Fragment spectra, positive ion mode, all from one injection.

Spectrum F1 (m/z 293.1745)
81.070/42(C6H9+)  93.070/36(C7H9+)  95.086/38(C7H11+)  97.065/28(C6H9O+)  105.070/22(C8H9+)  107.086/44(C8H11+)  109.065/20(C7H9O+)  109.102/27(C8H13+)  113.060/64(C6H9O2+)  119.085/34(C9H11+)  121.101/97  123.081/27(C8H11O+)  123.117/21  133.101/26  135.080/20(C9H11O+)  135.117/26  145.101/28  153.091/41(C9H13O2+)  159.117/34  163.112/55(C11H15O+)  171.117/25  173.096/24(C12H13O+)  181.122/63(C11H17O2+)  211.148/26(C16H19+ loss of CH6O4)  229.159/100(C16H21O+ loss of CH2O2 + H2O)  247.169/68(C16H23O2+ loss of CH2O2)  275.163/37  293.174/52(precursor)
Interpretation: The ion is C17H25O4+. Confidence 0.99. It comes off at 4.6 min.

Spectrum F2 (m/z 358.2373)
60.045/8(C2H6NO+)  74.097/58(C4H12N+)  81.070/11(C6H9+)  93.070/8(C7H9+)  95.086/16(C7H11+)  107.086/11(C8H11+)  109.102/11(C8H13+)  121.101/17  131.086/10  133.101/14  137.060/9(C8H9O2+)  147.080/58  147.116/8  155.085/21(C12H11+)  159.117/22  171.117/10  173.132/10  187.111/8(C13H15O+)  197.132/17(C15H17+)  211.148/39(C16H19+)  253.195/100(C19H25+)  254.198/23  271.204/9  283.206/8(C20H27O+ loss of C2H5NO2)  299.200/31(C20H27O2+ loss of C2H5NO)  300.202/8  301.216/13(C20H29O2+ loss of C2H3NO)  358.241/10(precursor)
Interpretation: Tentative composition C22H32NO3+. Confidence 0.79. It comes off at 4.7 min.

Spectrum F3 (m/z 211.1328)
69.071/7(C5H9+)  71.050/18(C4H7O+)  81.070/5(C6H9+)  95.086/9(C7H11+)  99.044/4  107.086/7(C8H11+)  109.065/3  111.044/22(C6H7O2+)  111.080/4  113.060/6(C6H9O2+ loss of C6H10O)  123.081/100(C8H11O+ loss of C4H8O2)  123.116/3  124.084/11  125.096/19(C8H13O+ loss of C4H6O2)  127.075/5(C7H11O2+ loss of C5H8O)  141.091/5(C8H13O2+ loss of C4H6O)  151.112/15(C10H15O+ loss of C2H4O2)  153.091/81(C9H13O2+ loss of C3H6O)  154.094/8  155.085/8  157.102/4  165.127/12(C11H17O+ loss of CH2O2)  169.100/6  171.117/8  183.116/4  193.122/7(C12H17O2+ loss of H2O)  193.158/3  211.132/77(precursor)
Interpretation: The ion is C12H19O3+. Confidence 1.00. It comes off at 4.6 min.

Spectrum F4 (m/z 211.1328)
69.071/9(C5H9+)  71.050/17(C4H7O+)  81.070/5(C6H9+)  93.070/3  95.086/7(C7H11+)  105.070/3  107.086/7(C8H11+)  111.044/20(C6H7O2+)  111.081/3  113.060/4(C6H9O2+ loss of C6H10O)  123.081/100(C8H11O+ loss of C4H8O2)  123.117/4  124.084/11  125.096/19(C8H13O+ loss of C4H6O2)  127.076/4(C7H11O2+ loss of C5H8O)  141.091/4(C8H13O2+ loss of C4H6O)  151.112/14(C10H15O+ loss of C2H4O2)  153.091/81(C9H13O2+ loss of C3H6O)  154.095/8  155.085/5  157.101/3  165.128/10(C11H17O+ loss of CH2O2)  169.101/6  171.116/3  183.116/3  193.122/8(C12H17O2+ loss of H2O)  193.159/10  211.132/74(precursor)
Interpretation: The ion is C12H19O3+. Confidence 1.00. It comes off at 4.5 min.

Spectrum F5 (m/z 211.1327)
67.055/11(C5H7+)  69.070/25(C5H9+)  71.050/24(C4H7O+)  81.070/18(C6H9+)  83.086/18(C6H11+)  93.070/15(C7H9+)  95.086/20(C7H11+)  97.065/10(C6H9O+)  99.045/13(C5H7O2+)  107.086/21(C8H11+)  109.101/11(C8H13+)  111.044/19(C6H7O2+)  121.101/12  123.081/100(C8H11O+ loss of C4H8O2)  124.083/10  125.096/24(C8H13O+ loss of C4H6O2)  133.101/10  149.133/13(C11H17+ loss of CH2O3)  151.112/20(C10H15O+ loss of C2H4O2)  153.091/86(C9H13O2+ loss of C3H6O)  155.085/62  157.101/13  165.127/12(C11H17O+ loss of CH2O2)  166.160/15  169.101/23  171.080/10  193.122/11(C12H17O2+ loss of H2O)  211.132/73(precursor)
Interpretation: The ion is C12H19O3+. Confidence 1.00. It comes off at 4.7 min.

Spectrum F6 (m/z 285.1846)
81.070/46(C6H9+)  93.070/32(C7H9+)  95.086/53(C7H11+)  105.070/32(C8H9+)  107.086/44(C8H11+)  109.102/54(C8H13+)  119.086/37(C9H11+)  121.101/29  131.086/39  133.101/43  143.086/30(C11H11+)  145.101/41  157.101/39  159.117/42  161.096/34(C11H13O+)  169.101/26(C13H13+)  171.080/31(C12H11O+)  171.116/46  173.133/26  183.117/38(C14H15+)  185.132/32(C14H17+)  197.133/44(C15H17+ loss of C4H8O2)  213.128/30(C15H17O+ loss of C4H8O)  227.143/41(C16H19O+ loss of C3H6O)  239.179/29(C18H23+ loss of CH2O2)  241.158/35  267.173/33  285.185/100(precursor)
Interpretation: The ion is C19H25O2+. Confidence 1.00. It comes off at 4.5 min.
Candidates for C19H26O3 [M+H-H2O]+, with the chance of each: 0.06 formestane, CC12CCC3C(CCC4=C(O)C(=O)CCC43C)C1CCC2=O | 0.04 caribenol A, CC1=CC2CC(C)C3CCC(C)C4=C3C(O)(OC4=O)C2(C)C1 | 0.90 none of these

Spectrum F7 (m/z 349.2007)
74.097/52  81.070/32(C6H9+)  93.070/33(C7H9+)  95.086/43(C7H11+)  105.070/29(C8H9+)  107.086/65(C8H11+)  109.101/75(C8H13+)  119.085/28(C9H11+)  121.101/40  123.081/26(C8H11O+)  133.101/54  135.080/36(C9H11O+)  145.101/27  147.117/27  149.096/27  151.112/41(C10H15O+)  159.117/31  161.096/37(C11H13O+)  215.143/33(C15H19O+)  225.164/29(C17H21+)  243.174/34(C17H23O+)  257.189/45(C18H25O+ loss of C2H4O4)  267.174/42(C19H23O+ loss of CH6O4)  285.185/100(C19H25O2+ loss of CH2O2 + H2O)  289.180/32(C18H25O3+ loss of C2H4O2)  303.195/69(C19H27O3+ loss of CH2O2)  331.190/62  349.200/58(precursor)
Interpretation: Likely formula C20H28O5 ([M+H]+, ion C20H29O5+). Confidence 0.92. It comes off at 4.5 min.

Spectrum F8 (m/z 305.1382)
81.070/23(C6H9+)  93.070/17(C7H9+)  95.086/21(C7H11+)  105.070/18(C8H9+)  107.086/79(C8H11+)  109.065/27(C7H9O+)  109.101/18(C8H13+)  119.086/17(C9H11+)  121.101/19  143.085/19(C11H11+)  149.096/26  157.101/20  159.117/46  167.107/48(C10H15O2+)  171.080/51(C12H11O+)  171.117/23  173.133/26  177.055/26(C10H9O3+)  197.132/17(C15H17+)  199.148/63(C15H19+)  215.143/39(C15H19O+ loss of C2H2O4)  217.158/100(C15H21O+ loss of C2O4)  219.138/17(C14H19O2+ loss of C3H2O3)  227.143/73(C16H19O+ loss of CH2O4)  245.153/26  261.148/34(C16H21O3+ loss of CO2)  263.164/33  305.137/33(precursor)
Interpretation: The ion is C17H21O5+. Confidence 0.96. It comes off at 4.6 min.

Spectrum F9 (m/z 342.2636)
57.071/11(C4H9+)  58.066/35  74.097/100  81.070/11(C6H9+)  93.070/6(C7H9+)  95.086/9(C7H11+)  107.086/7(C8H11+)  109.101/6(C8H13+)  119.086/6(C9H11+)  121.101/5  123.117/8  131.085/6  132.102/7  137.060/14(C8H9O2+)  138.063/8  145.101/5  147.080/6  157.101/5  159.117/6  161.096/6(C11H13O+)  171.117/5  218.956/5  267.174/5  271.168/8  283.169/7  285.185/7  299.164/5  342.266/10(precursor)
Interpretation: The ion is C19H36NO4+. Confidence 0.96. It comes off at 4.7 min.

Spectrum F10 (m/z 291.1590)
81.070/25(C6H9+)  93.070/24(C7H9+)  95.086/25(C7H11+)  97.065/27(C6H9O+)  105.070/20(C8H9+)  107.086/26(C8H11+)  113.060/41(C6H9O2+)  119.086/18(C9H11+)  121.101/50  135.080/20(C9H11O+)  145.101/22  147.117/21  153.091/37(C9H13O2+)  159.117/27  163.075/18(C10H11O2+)  163.112/28(C11H15O+)  175.111/19(C12H15O+)  181.122/24(C11H17O2+)  185.132/32(C14H17+)  199.148/36(C15H19+ loss of C2H4O4)  217.159/32(C15H21O+ loss of C2H2O3)  227.143/100(C16H19O+ loss of CH2O2 + H2O)  228.147/20  229.159/26(C16H21O+ loss of CH2O3)  245.153/91(C16H21O2+ loss of CH2O2)  246.157/22  273.149/29(C17H21O3+ loss of H2O)  291.159/87(precursor)
Interpretation: The ion is C17H23O4+. Confidence 1.00. It comes off at 4.6 min.

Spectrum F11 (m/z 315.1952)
74.097/22  81.070/26(C6H9+)  85.065/48(C5H9O+)  93.070/25(C7H9+)  95.086/27(C7H11+)  105.070/20(C8H9+)  107.086/50(C8H11+)  109.101/22(C8H13+)  119.086/25(C9H11+)  121.101/35  131.085/27  133.101/23  145.101/37  147.080/37  147.117/21  149.096/21  157.101/22  159.117/19  161.096/20(C11H13O+)  187.112/94(C13H15O+)  199.112/20(C14H15O+)  211.148/20(C16H19+)  213.128/26(C15H17O+)  227.142/21(C16H19O+ loss of C4H8O2)  251.179/26  269.189/41  299.125/24  315.195/100(precursor)
Interpretation: The ion is C20H27O3+. Confidence 1.00. It comes off at 4.5 min.

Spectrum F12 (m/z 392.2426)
57.071/10(C4H9+)  60.045/5(C2H6NO+)  74.097/100(C4H12N+)  81.070/6(C6H9+)  93.070/6(C7H9+)  95.050/7(C6H7O+)  95.086/11(C7H11+)  99.044/6(C5H7O2+)  105.070/5(C8H9+)  107.086/11(C8H11+)  109.065/7(C7H9O+)  109.101/9(C8H13+)  119.086/6(C9H11+)  121.065/5(C8H9O+)  121.102/9  135.080/6(C9H11O+)  145.102/5  147.081/6  147.117/6  149.096/7  159.117/6  171.117/6  187.112/5(C13H15O+)  241.159/5(C17H21O+)  259.169/8(C17H23O2+)  269.190/7(C19H25O+)  315.195/8(C20H27O3+ loss of C2H7NO2)  375.215/16
Interpretation: The ion is C22H34NO5+. Confidence 0.99. It comes off at 4.6 min.

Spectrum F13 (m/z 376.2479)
74.097/50(C4H12N+)  81.070/32(C6H9+)  95.086/24(C7H11+)  107.086/32(C8H11+)  109.101/18(C8H13+)  121.028/42(C7H5O2+)  121.065/23(C8H9O+)  121.101/31  123.117/51  131.086/29  133.101/24  145.101/21  147.117/24  149.096/32  163.075/20(C10H11O2+)  171.080/24(C12H11O+)  171.117/21  197.133/19(C15H17+)  211.148/19(C16H19+)  241.158/20(C17H21O+)  253.195/64(C19H25+)  259.169/24(C17H23O2+)  271.205/30  299.200/54(C20H27O2+ loss of C2H7NO2)  300.197/39  316.227/18(C20H30NO2+ loss of C2H4O2)  358.238/20(C22H32NO3+ loss of H2O)  376.249/100(precursor)
Interpretation: The ion is C22H34NO4+. Confidence 0.99. It comes off at 4.6 min.

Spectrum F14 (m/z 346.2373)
74.097/15  85.065/14(C5H9O+)  95.086/17(C7H11+)  105.070/15(C8H9+)  107.086/31(C8H11+)  109.101/25(C8H13+)  119.086/15(C9H11+)  121.101/16  133.101/21  135.080/14(C9H11O+)  147.080/19  149.096/20  159.117/15  161.096/14(C11H13O+)  163.075/20(C10H11O2+)  187.111/18(C13H15O+)  211.147/14  213.128/18(C15H17O+)  267.174/21(C19H23O+ loss of C2H9NO2)  269.190/21(C19H25O+ loss of C2H7NO2)  283.169/15(C19H23O2+ loss of C2H9NO)  285.184/29(C19H25O2+ loss of C2H7NO)  287.200/100(C19H27O2+ loss of C2H5NO)  288.203/24  303.195/15(C19H27O3+ loss of C2H5N)  313.179/20  331.191/17  346.240/13(precursor)
Interpretation: The ion is C21H32NO3+. Confidence 0.99. It comes off at 4.7 min.

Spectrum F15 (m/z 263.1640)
67.055/7(C5H7+)  71.050/8(C4H7O+)  72.081/13  81.070/15(C6H9+)  88.076/11  93.070/11(C7H9+)  95.049/9(C6H7O+)  95.086/14(C7H11+)  105.070/8(C8H9+)  107.086/28(C8H11+)  109.065/10(C7H9O+)  109.101/9(C8H13+)  119.086/7(C9H11+)  121.101/10  123.044/100(C7H7O2+)  123.080/10(C8H11O+)  123.117/10  124.047/7  145.101/7  149.096/11  159.117/7  161.096/7(C11H13O+)  187.112/8(C13H15O+ loss of C3H8O2)  199.148/11(C15H19+ loss of CH2O2 + H2O)  217.158/12(C15H21O+ loss of CH2O2)  219.137/7  245.153/24(C16H21O2+ loss of H2O)  263.164/26(precursor)
Interpretation: The ion is C16H23O3+. Confidence 1.00. It comes off at 4.7 min.

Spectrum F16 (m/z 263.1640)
74.097/36  81.070/33(C6H9+)  93.070/22(C7H9+)  95.086/23(C7H11+)  105.070/24(C8H9+)  107.086/43(C8H11+)  109.065/27(C7H9O+)  109.101/34(C8H13+)  119.086/20(C9H11+)  121.065/32(C8H9O+)  123.117/22  133.065/22(C9H9O+)  133.101/23  135.080/33(C9H11O+)  143.085/41(C11H11+)  147.080/22  157.101/23  159.117/41  163.075/22(C10H11O2+)  171.081/30  173.132/19  175.076/19(C11H11O2+ loss of C5H12O)  185.132/33(C14H17+ loss of C2H6O3)  199.148/71(C15H19+ loss of CH2O2 + H2O)  217.158/100(C15H21O+ loss of CH2O2)  227.143/74(C16H19O+ loss of 2 H2O)  245.153/65(C16H21O2+ loss of H2O)  263.164/98(precursor)
Interpretation: The ion is C16H23O3+. Confidence 1.00. It comes off at 4.6 min.

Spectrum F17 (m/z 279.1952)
69.070/23(C5H9+)  71.050/40(C4H7O+)  81.071/46(C6H9+)  85.065/22(C5H9O+)  93.070/55(C7H9+)  95.050/31(C6H7O+)  95.086/57(C7H11+)  97.065/23(C6H9O+)  99.044/100(C5H7O2+)  105.070/40(C8H9+)  107.086/54(C8H11+)  109.065/48(C7H9O+)  109.101/31(C8H13+)  111.081/32(C7H11O+)  119.086/62(C9H11+)  121.101/38  123.081/24(C8H11O+)  131.086/26  133.101/52  135.080/30(C9H11O+)  135.117/22  145.101/43  151.075/20(C9H11O2+)  157.101/29  159.117/41  161.132/31(C12H17+)  185.132/22(C14H17+ loss of C3H10O3)  261.148/23
Interpretation: Likely formula C17H26O3 ([M+H]+, ion C17H27O3+). Confidence 0.82. It comes off at 4.7 min.

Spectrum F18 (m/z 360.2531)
74.097/30(C4H12N+)  81.070/17(C6H9+)  93.070/16(C7H9+)  95.086/30(C7H11+)  105.070/12(C8H9+)  107.086/69(C8H11+)  109.101/15(C8H13+)  119.086/17(C9H11+)  121.101/35  123.117/16  133.101/19  145.101/15  147.080/50  147.117/16  149.096/28  159.117/19  161.060/14(C10H9O2+)  167.106/53(C10H15O2+)  177.054/53(C10H9O3+)  243.138/16(C16H19O2+)  245.154/19(C16H21O2+)  255.211/13(C19H27+)  267.174/12(C19H23O+ loss of C3H11NO2)  271.206/16(C19H27O+ loss of C3H7NO2)  283.205/40  299.164/22  301.215/43  360.254/100(precursor)
Interpretation: The ion is C22H34NO3+. Likely class: Prenol lipids. Confidence 1.00. It comes off at 4.5 min.

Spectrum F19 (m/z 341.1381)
57.070/8(C4H9+)  58.066/67  74.097/91  123.117/14  137.060/100(C8H9O2+)  138.063/9  175.075/20(C11H11O2+)  187.075/34(C12H11O2+)  189.091/15(C12H13O2+)  211.075/14(C14H11O2+)  217.086/13(C13H13O3+)  231.080/13(C17H11O+)  239.070/19(C15H11O3+)  240.076/11  248.083/14(C17H12O2+•)  255.065/10(C15H11O4+ loss of C5H10O)  256.072/12  263.106/23(C18H15O2+ loss of C2H6O3)  270.088/36(C16H14O4+•)  271.096/44  276.078/13(C18H12O3+•)  279.101/13(C18H15O3+ loss of C2H6O2)  283.096/14(C17H15O4+ loss of C3H6O)  291.101/57(C19H15O3+ loss of CH6O2)  292.106/18  296.103/8  308.104/9  323.128/21(C20H19O4+ loss of H2O)
Interpretation: The ion is C20H21O5+. Confidence 1.00. It comes off at 4.6 min.

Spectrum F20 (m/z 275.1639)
81.070/42(C6H9+)  93.070/31(C7H9+)  95.086/60(C7H11+)  105.070/27(C8H9+)  107.049/48(C7H7O+)  107.086/30(C8H11+)  109.065/29(C7H9O+)  109.101/56(C8H13+)  119.086/29(C9H11+)  121.065/33(C8H9O+)  121.101/34  123.081/28(C8H11O+)  131.086/26  133.065/34(C9H9O+)  133.101/24  135.081/40(C9H11O+)  145.101/29  147.080/100  159.080/40(C11H11O+)  159.117/24  163.075/30(C10H11O2+)  173.132/25  211.147/24(C16H19+ loss of CH2O2 + H2O)  229.159/56(C16H21O+ loss of CH2O2)  231.138/27(C15H19O2+ loss of C2H4O)  231.174/37(C16H23O+ loss of CO2)  259.168/30  275.163/77(precursor)
Interpretation: The ion is C17H23O3+. Confidence 1.00. It comes off at 4.6 min.

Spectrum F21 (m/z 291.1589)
81.071/12(C6H9+)  93.070/13(C7H9+)  95.086/13(C7H11+)  105.070/8(C8H9+)  107.049/30(C7H7O+)  107.086/12(C8H11+)  109.101/11(C8H13+)  113.060/10(C6H9O2+)  119.086/9(C9H11+)  121.065/8(C8H9O+)  121.101/26  133.101/8  135.117/8  145.101/8  147.080/10  159.117/9  163.112/10(C11H15O+)  171.117/9  177.055/100(C10H9O3+)  178.058/10  181.122/10(C11H17O2+)  189.054/14(C11H9O3+)  203.070/8(C12H11O3+ loss of C5H12O)  227.143/14(C16H19O+ loss of CH2O2 + H2O)  229.159/27(C16H21O+ loss of CH2O3)  245.154/12(C16H21O2+ loss of CH2O2)  247.170/12(C16H23O2+ loss of CO2)  291.159/55(precursor)
Interpretation: The ion is C17H23O4+. Confidence 0.99. It comes off at 4.5 min.

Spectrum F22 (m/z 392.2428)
57.071/10(C4H9+)  60.045/6  74.097/100  81.070/5(C6H9+)  93.070/5(C7H9+)  95.086/8(C7H11+)  105.070/5(C8H9+)  107.086/9(C8H11+)  109.065/5(C7H9O+)  109.101/5(C8H13+)  119.086/5(C9H11+)  121.101/7  123.081/5(C8H11O+)  131.086/5  133.101/6  145.101/8  147.117/6  157.102/5  171.117/5  187.112/5(C13H15O+)  211.149/5(C16H19+)  218.753/5  227.179/15(C17H23+)  269.189/12  273.186/4(C18H25O2+)  299.201/4(C20H27O2+ loss of C2H7NO3)  315.195/9  375.214/7
Interpretation: The ion is C22H34NO5+. Confidence 1.00. It comes off at 4.7 min.

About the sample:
Source given for the study: environmental samples
MS platform: Q Exactive HF
Study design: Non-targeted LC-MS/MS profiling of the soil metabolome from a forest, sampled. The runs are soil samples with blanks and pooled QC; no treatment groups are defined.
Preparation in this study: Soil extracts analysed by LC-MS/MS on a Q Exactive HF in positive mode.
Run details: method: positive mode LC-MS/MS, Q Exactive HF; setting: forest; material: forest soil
Title: Tuebingen Forest Soil Meta-Metabolome
Accession: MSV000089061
